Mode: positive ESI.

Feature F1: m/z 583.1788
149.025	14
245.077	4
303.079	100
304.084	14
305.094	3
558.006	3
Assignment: The ion is C28H32NaO12+. Class: Benzene and substituted derivatives. Eluted at 4.7 min.
Chance of each structure for C14H16O6 [2M+Na]+: 20% CCCCOC(=O)c1ccccc1C(=O)OCC(=O)O (in silico) | 5% Ethyl phthalyl ethyl glycolate, CCOC(=O)COC(=O)c1ccccc1C(=O)OCC | 75% other

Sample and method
Species named by the depositors: Coral
MS platform: Q Exactive
Study: Coral Organelles
